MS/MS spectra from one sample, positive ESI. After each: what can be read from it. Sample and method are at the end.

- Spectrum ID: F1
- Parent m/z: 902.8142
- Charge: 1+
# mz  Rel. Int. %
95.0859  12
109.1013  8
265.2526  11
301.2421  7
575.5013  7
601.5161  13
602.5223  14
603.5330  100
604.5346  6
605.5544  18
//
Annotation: Lipid: TG 54:3 (C57H104O6, [M+NH4]+). tR 0.6 min. Energy setting: 25.
Annotated peaks: 95.0859 = C7H11+ | 109.1013 = C8H13+ | 265.2526 = C18H33O+

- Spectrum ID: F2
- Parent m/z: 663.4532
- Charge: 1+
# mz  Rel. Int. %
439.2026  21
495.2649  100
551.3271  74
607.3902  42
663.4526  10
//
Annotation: Putatively Tris(2,4-di-tert-butylphenyl)phosphate (C42H63O4P, [M+H]+): O(c1ccc(C(C)(C)C)cc1C(C)(C)C)P(=O)(Oc1ccc(C(C)(C)C)cc1C(C)(C)C)Oc1ccc(C(C)(C)C)cc1C(C)(C)C. Belongs to Organic acids and derivatives / Organic phosphoric acids and derivatives. tR 0.6 min. Energy setting: 25.
Annotated peaks: 439.2026 = C26H32O4P+ | 495.2649 = C30H40O4P+ | 551.3271 = C34H48O4P+ | 607.3902 = C38H56O4P+ | 663.4526 = C42H64O4P+ precursor

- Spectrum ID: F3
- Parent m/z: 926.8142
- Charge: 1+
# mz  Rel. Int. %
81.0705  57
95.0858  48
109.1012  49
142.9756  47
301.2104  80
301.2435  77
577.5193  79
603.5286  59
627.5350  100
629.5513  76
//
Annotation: C59H108NO6+; most likely C59H104O6 as [M+NH4]+. No structure assigned. Likely class: Glycerolipids. Confidence 1.00. tR 0.6 min. Energy setting: 25.
Annotated peaks: 81.0705 = C6H9+ | 95.0858 = C7H11+ | 109.1012 = C8H13+ | 577.5193 = C37H69O4+ | 627.5350 = C41H71O4+ | 629.5513 = C41H73O4+

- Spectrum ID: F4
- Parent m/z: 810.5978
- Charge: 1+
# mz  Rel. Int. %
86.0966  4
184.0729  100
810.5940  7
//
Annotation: Level 3: PC 38:4 | C46H84NO8P | [M+H]+. tR 0.6 min. Energy setting: 25.
Annotated peaks: 86.0966 = C5H12N+ | 184.0729 = C5H15NO4P+ | 810.5940 = C46H85NO8P+ precursor

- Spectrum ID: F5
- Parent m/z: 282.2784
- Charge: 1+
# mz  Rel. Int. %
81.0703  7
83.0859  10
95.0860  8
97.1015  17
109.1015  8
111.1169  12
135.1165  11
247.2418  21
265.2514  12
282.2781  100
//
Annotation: [M+H]+ of C18H35NO. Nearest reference: FA 18:1 amide; the fit is partial. Class: fatty acid amide. tR 0.7 min. Energy setting: 25.
Annotated peaks: 81.0703 = C6H9+ | 83.0859 = C6H11+ | 95.0860 = C7H11+ | 97.1015 = C7H13+ | 109.1015 = C8H13+ | 111.1169 = C8H15+ | 135.1165 = C10H15+ | 247.2418 = C18H31+ | 282.2781 = C18H36NO+ precursor

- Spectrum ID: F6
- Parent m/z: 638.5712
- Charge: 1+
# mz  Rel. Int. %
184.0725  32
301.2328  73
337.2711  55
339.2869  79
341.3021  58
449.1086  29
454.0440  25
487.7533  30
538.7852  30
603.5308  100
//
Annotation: Unassigned. tR 0.7 min. Energy setting: 25.

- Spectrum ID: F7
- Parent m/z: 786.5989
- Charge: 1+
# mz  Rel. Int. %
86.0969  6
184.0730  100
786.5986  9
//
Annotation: PC 36:2, C44H84NO8P, [M+H]+; phosphatidylcholine by its class-specific fragments. tR 0.7 min. Energy setting: 25.
Annotated peaks: 86.0969 = C5H12N+ | 184.0730 = C5H15NO4P+ | 786.5986 = C44H85NO8P+ precursor

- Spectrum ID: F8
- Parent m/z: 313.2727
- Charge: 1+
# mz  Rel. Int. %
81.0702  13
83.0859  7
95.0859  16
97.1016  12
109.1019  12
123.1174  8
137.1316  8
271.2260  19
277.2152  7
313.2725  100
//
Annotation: Ion formula C19H37O3+; adduct and structure open. Likely class: Glycerolipids. Possibly formed in the source. Confidence 1.00. tR 0.7 min. Energy setting: 25.
Annotated peaks: 81.0702 = C6H9+ | 83.0859 = C6H11+ | 95.0859 = C7H11+ | 97.1016 = C7H13+ | 109.1019 = C8H13+ | 123.1174 = C9H15+ | 271.2260 = C16H31O3+ | 313.2725 = C19H37O3+ precursor

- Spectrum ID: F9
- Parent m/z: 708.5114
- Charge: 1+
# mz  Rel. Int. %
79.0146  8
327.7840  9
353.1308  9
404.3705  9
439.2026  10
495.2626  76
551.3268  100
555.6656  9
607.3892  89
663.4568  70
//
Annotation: No confident match or formula. tR 0.7 min. Energy setting: 25.

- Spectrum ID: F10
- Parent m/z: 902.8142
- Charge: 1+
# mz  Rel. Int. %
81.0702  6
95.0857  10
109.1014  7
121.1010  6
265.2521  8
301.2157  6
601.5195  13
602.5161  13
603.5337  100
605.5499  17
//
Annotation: [M+NH4]+ of TG 54:3, C57H104O6 (rule-based lipid annotation). tR 0.7 min. Energy setting: 25.
Annotated peaks: 81.0702 = C6H9+ | 95.0857 = C7H11+ | 109.1014 = C8H13+ | 121.1010 = C9H13+ | 265.2521 = C18H33O+ | 301.2157 = C20H29O2+ | 601.5195 = C39H69O4+ | 602.5161 = C38H68NO4+ | 603.5337 = C39H71O4+ | 605.5499 = C39H73O4+

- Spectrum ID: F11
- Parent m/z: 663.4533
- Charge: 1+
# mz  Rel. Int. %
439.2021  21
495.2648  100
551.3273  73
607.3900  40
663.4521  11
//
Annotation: Tris(2,4-di-tert-butylphenyl)phosphate, C42H63O4P, [M+H]+, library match (level 2). SMILES CC(C)(C)c1ccc(OP(=O)(Oc2ccc(C(C)(C)C)cc2C(C)(C)C)Oc2ccc(C(C)(C)C)cc2C(C)(C)C)c(C(C)(C)C)c1. (Organic phosphoric acids and derivatives) Co-elutes with F9, which gives this ion as a fragment: possibly formed in the source. tR 0.7 min. Energy setting: 25.
Annotated peaks: 439.2021 = C26H32O4P+ | 495.2648 = C30H40O4P+ | 551.3273 = C34H48O4P+ | 607.3900 = C38H56O4P+ | 663.4521 = C42H64O4P+ precursor

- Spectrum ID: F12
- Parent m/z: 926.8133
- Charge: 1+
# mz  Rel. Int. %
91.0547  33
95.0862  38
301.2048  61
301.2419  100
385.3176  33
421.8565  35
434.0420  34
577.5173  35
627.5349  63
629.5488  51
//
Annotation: Ion formula C59H108NO6+; adduct and structure open. Likely class: Glycerolipids. Confidence 0.98. tR 0.7 min. Energy setting: 25.
Annotated peaks: 91.0547 = C7H7+ | 95.0862 = C7H11+ | 301.2048 = C19H27NO2+• | 301.2419 = C20H31NO+• | 627.5349 = C41H71O4+ | 629.5488 = C41H73O4+

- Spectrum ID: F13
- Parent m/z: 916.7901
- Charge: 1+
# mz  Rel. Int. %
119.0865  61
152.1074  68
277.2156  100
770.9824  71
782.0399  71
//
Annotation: Unassigned. tR 0.8 min. Energy setting: 25.

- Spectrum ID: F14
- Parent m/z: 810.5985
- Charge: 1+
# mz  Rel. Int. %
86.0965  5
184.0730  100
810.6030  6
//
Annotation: Fragments are those of a phosphatidylcholine. Mass fits PC 38:4, C46H84NO8P, as [M+H]+. tR 0.8 min. Energy setting: 25.
Annotated peaks: 86.0965 = C5H12N+ | 184.0730 = C5H15NO4P+ | 810.6030 = C46H85NO8P+ precursor

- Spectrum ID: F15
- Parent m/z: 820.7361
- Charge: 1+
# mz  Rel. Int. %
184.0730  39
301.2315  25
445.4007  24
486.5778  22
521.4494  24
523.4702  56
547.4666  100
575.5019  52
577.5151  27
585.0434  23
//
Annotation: Unassigned. tR 0.8 min. Energy setting: 25.

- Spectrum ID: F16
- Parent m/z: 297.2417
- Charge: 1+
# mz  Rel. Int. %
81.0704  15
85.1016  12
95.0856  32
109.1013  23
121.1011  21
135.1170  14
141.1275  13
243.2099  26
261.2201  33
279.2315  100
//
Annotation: Ion formula C18H33O3+; adduct and structure open. Confidence 1.00. tR 0.8 min. Energy setting: 25.
Annotated peaks: 81.0704 = C6H9+ | 85.1016 = C6H13+ | 95.0856 = C7H11+ | 109.1013 = C8H13+ | 121.1011 = C9H13+ | 135.1170 = C10H15+ | 141.1275 = C9H17O+ | 279.2315 = C18H31O2+

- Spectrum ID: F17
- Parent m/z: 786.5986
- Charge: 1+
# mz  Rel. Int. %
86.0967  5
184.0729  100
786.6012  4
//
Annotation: Level 3: PC 36:2 | C44H84NO8P | [M+H]+. tR 0.8 min. Energy setting: 25.
Annotated peaks: 86.0967 = C5H12N+ | 184.0729 = C5H15NO4P+ | 786.6012 = C44H85NO8P+ precursor

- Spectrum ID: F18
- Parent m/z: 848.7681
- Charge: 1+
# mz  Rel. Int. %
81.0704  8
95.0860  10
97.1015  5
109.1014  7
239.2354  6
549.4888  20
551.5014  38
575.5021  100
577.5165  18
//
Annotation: Level 3: TG 50:2 | C53H98O6 | [M+NH4]+. tR 0.8 min. Energy setting: 25.
Annotated peaks: 81.0704 = C6H9+ | 95.0860 = C7H11+ | 97.1015 = C7H13+ | 109.1014 = C8H13+ | 549.4888 = C35H65O4+ | 575.5021 = C37H67O4+

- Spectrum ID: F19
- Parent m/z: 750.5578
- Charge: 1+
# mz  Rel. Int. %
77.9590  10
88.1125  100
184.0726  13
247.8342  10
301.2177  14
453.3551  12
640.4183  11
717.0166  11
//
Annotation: Unknown. tR 0.8 min. Energy setting: 25.

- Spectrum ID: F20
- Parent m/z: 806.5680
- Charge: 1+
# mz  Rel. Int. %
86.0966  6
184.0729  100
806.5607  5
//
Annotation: [M+H]+ of PC 38:6, C46H80NO8P (rule-based lipid annotation). tR 0.8 min. Energy setting: 25.
Annotated peaks: 86.0966 = C5H12N+ | 184.0729 = C5H15NO4P+

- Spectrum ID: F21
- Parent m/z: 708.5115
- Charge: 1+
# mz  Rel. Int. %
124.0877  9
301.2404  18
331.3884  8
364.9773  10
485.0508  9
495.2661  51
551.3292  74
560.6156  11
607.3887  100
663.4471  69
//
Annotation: No confident match or formula. tR 0.8 min. Energy setting: 25.

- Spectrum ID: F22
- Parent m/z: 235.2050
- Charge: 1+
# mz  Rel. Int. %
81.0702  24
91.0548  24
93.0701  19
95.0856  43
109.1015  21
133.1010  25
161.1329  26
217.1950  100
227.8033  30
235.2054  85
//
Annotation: Ion formula C16H27O+; adduct and structure open. Confidence 0.99. tR 0.8 min. Energy setting: 25.
Annotated peaks: 81.0702 = C6H9+ | 91.0548 = C7H7+ | 93.0701 = C7H9+ | 95.0856 = C7H11+ | 109.1015 = C8H13+ | 133.1010 = C10H13+ | 161.1329 = C12H17+ | 217.1950 = C16H25+ | 235.2054 = C16H27O+ precursor

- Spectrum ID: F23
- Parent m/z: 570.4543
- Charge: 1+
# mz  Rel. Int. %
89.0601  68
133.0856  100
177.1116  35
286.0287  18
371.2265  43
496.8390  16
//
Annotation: C29H64NO9+; most likely C29H60O9 as [M+NH4]+. No structure assigned. Likely class: Organooxygen compounds. Confidence 0.93. tR 0.9 min. Energy setting: 25.
Candidates for C29H60O9 [M+NH4]+, with the chance of each: CCCCCCCCCCCC(C)OCCOCCOCCOCCOCCOCCOCCOCCO: 0.26 | CCCCCCCCCCCCCOCCOCCOCCOCCOCCOCCOCCOCCO: 0.14 | CCCCCCCCCCC(CC)OCCOCCOCCOCCOCCOCCOCCOCCO (in silico): 0.04 | CCCCCCC(CCCCCC)OCCOCCOCCOCCOCCOCCOCCOCCO (in silico): 0.03 | not listed: 0.53
Annotated peaks: 89.0601 = C4H9O2+ | 133.0856 = C6H13O3+ | 177.1116 = C8H17O4+

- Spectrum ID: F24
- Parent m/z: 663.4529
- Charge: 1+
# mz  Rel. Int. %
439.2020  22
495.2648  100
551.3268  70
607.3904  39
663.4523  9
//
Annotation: C42H63O4P, seen as [M+H]+. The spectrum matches Tris(2,4-di-tert-butylphenyl)phosphate, CC(C)(C)c1ccc(OP(=O)(Oc2ccc(C(C)(C)C)cc2C(C)(C)C)Oc2ccc(C(C)(C)C)cc2C(C)(C)C)c(C(C)(C)C)c1 (MSI level 2). Belongs to Organic acids and derivatives / Organic phosphoric acids and derivatives. May be an in-source fragment of F21. tR 0.9 min. Energy setting: 25.
Annotated peaks: 495.2648 = C30H40O4P+ | 607.3904 = C38H56O4P+ | 663.4523 = C42H64O4P+ precursor

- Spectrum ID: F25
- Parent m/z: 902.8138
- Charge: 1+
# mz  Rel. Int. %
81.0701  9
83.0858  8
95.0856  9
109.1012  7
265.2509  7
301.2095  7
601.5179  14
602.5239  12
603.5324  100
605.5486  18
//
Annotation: Level 3: TG 54:3 | C57H104O6 | [M+NH4]+. tR 0.9 min. Energy setting: 25.
Annotated peaks: 81.0701 = C6H9+ | 83.0858 = C6H11+ | 95.0856 = C7H11+ | 109.1012 = C8H13+ | 601.5179 = C39H69O4+

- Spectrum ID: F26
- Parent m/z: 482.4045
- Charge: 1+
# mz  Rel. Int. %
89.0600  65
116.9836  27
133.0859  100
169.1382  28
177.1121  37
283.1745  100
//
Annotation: C25H56NO7+; most likely C25H52O7 as [M+NH4]+. No structure assigned. Likely class: Organooxygen compounds. Confidence 0.91. tR 0.9 min. Energy setting: 25.
Candidates for C25H52O7 [M+NH4]+, with the chance of each: CCCCCCCCCCCCCOCCOCCOCCOCCOCCOCCO: 0.28 | CCCCCCCCCCCC(C)OCCOCCOCCOCCOCCOCCO (in silico): 0.06 | not listed: 0.66
Annotated peaks: 283.1745 = C12H27O7+

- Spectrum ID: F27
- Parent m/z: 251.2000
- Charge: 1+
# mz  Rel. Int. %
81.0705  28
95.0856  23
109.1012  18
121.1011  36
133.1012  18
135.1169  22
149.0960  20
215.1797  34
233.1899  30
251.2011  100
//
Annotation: Ion formula C16H27O2+; adduct and structure open. Confidence 1.00. tR 0.9 min. Energy setting: 25.
Annotated peaks: 81.0705 = C6H9+ | 95.0856 = C7H11+ | 109.1012 = C8H13+ | 121.1011 = C9H13+ | 133.1012 = C10H13+ | 135.1169 = C10H15+ | 149.0960 = C10H13O+ | 215.1797 = C16H23+ | 233.1899 = C16H25O+ | 251.2011 = C16H27O2+ precursor

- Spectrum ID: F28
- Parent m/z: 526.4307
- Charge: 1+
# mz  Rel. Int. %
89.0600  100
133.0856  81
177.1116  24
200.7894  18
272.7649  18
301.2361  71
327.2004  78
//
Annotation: C27H60NO8+; most likely C27H56O8 as [M+NH4]+. No structure assigned. Likely class: Organooxygen compounds. Confidence 0.95. tR 0.9 min. Energy setting: 25.
Candidates for C27H56O8 [M+NH4]+, with the chance of each: CCCCCCCCCCCCCOCCOCCOCCOCCOCCOCCOCCO: 0.19 | CCCCCCCCCCCC(C)OCCOCCOCCOCCOCCOCCOCCO (in silico): 0.10 | not listed: 0.71
Annotated peaks: 327.2004 = C14H31O8+

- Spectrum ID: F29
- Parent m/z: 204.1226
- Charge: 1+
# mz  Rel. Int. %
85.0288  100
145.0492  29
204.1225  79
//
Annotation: Ion formula C9H18NO4+; adduct and structure open. Confidence 1.00. tR 0.9 min. Energy setting: 25.
Annotated peaks: 85.0288 = C4H5O2+ | 145.0492 = C6H9O4+ | 204.1225 = C9H18NO4+ precursor

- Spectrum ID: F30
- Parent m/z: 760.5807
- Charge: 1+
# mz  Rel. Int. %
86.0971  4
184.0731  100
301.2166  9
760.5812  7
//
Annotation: PC 34:1, C42H82NO8P, [M+H]+; phosphatidylcholine by its class-specific fragments. tR 0.9 min. Energy setting: 25.
Annotated peaks: 86.0971 = C5H12N+ | 184.0731 = C5H15NO4P+ | 301.2166 = C20H29O2+ | 760.5812 = C42H83NO8P+ precursor

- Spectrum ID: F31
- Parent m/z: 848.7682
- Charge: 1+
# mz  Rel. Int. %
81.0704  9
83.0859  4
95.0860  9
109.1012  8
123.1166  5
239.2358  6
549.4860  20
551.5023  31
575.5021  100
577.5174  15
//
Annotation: Lipid: TG 50:2 (C53H98O6, [M+NH4]+). Sum composition; the individual chains are not resolved. tR 0.9 min. Energy setting: 25.
Annotated peaks: 81.0704 = C6H9+ | 83.0859 = C6H11+ | 95.0860 = C7H11+ | 109.1012 = C8H13+ | 123.1166 = C9H15+ | 551.5023 = C35H67O4+ | 575.5021 = C37H67O4+

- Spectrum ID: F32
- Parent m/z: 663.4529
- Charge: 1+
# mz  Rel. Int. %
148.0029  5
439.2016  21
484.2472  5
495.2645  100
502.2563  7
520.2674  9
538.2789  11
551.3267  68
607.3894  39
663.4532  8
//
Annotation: Tris(2,4-di-tert-butylphenyl)phosphate, C42H63O4P, [M+H]+, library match (level 2). SMILES CC(C)(C)c1ccc(OP(=O)(Oc2ccc(C(C)(C)C)cc2C(C)(C)C)Oc2ccc(C(C)(C)C)cc2C(C)(C)C)c(C(C)(C)C)c1. Class: Organic acids and derivatives > Organic phosphoric acids and derivatives. tR 1.0 min. Energy setting: 25.
Annotated peaks: 495.2645 = C30H40O4P+ | 607.3894 = C38H56O4P+ | 663.4532 = C42H64O4P+ precursor

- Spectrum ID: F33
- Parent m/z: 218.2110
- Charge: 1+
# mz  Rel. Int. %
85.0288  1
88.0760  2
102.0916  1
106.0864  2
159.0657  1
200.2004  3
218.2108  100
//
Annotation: Ion formula C12H28NO2+; adduct and structure open. Confidence 1.00. tR 1.0 min. Energy setting: 25.
Annotated peaks: 200.2004 = C12H26NO+ | 218.2108 = C12H28NO2+ precursor

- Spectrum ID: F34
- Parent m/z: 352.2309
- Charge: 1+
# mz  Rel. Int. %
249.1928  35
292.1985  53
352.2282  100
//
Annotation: Unknown. tR 1.0 min. Energy setting: 25.

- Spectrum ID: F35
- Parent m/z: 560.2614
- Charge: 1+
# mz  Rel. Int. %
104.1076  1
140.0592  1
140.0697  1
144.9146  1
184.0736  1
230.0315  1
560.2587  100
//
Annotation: Not annotated. tR 1.0 min. Energy setting: 25.

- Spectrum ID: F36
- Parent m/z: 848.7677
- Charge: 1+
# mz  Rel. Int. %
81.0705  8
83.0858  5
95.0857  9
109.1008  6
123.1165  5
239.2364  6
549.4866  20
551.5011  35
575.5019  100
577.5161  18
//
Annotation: Level 3: TG 50:2 | C53H98O6 | [M+NH4]+. tR 1.1 min. Energy setting: 25.
Annotated peaks: 81.0705 = C6H9+ | 83.0858 = C6H11+ | 95.0857 = C7H11+ | 109.1008 = C8H13+ | 123.1165 = C9H15+ | 239.2364 = C16H31O+ | 549.4866 = C35H65O4+ | 575.5019 = C37H67O4+

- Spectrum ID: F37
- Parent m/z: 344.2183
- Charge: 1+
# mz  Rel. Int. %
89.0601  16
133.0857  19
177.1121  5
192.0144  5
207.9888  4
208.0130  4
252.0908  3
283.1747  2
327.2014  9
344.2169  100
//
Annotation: Unassigned. tR 1.1 min. Energy setting: 25.

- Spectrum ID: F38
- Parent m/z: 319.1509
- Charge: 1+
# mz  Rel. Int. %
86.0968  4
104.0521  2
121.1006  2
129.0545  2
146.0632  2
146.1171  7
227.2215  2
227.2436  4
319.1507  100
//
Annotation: No annotation. tR 1.1 min. Energy setting: 25.

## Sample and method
Sample origin: Mus musculus
Instrument: Thermo Q Exactive Plus Orbitrap
Sample: time: 3 h NAC; material: liver; method: positive mode, reversed phase C18; treatment: 24 h fasting then N-acetylcysteine; genotype: wild type; chromatography: Reversed phase; ACQUITY UPLC CSH C18 (100 x 2.1mm,1.7um)
Study: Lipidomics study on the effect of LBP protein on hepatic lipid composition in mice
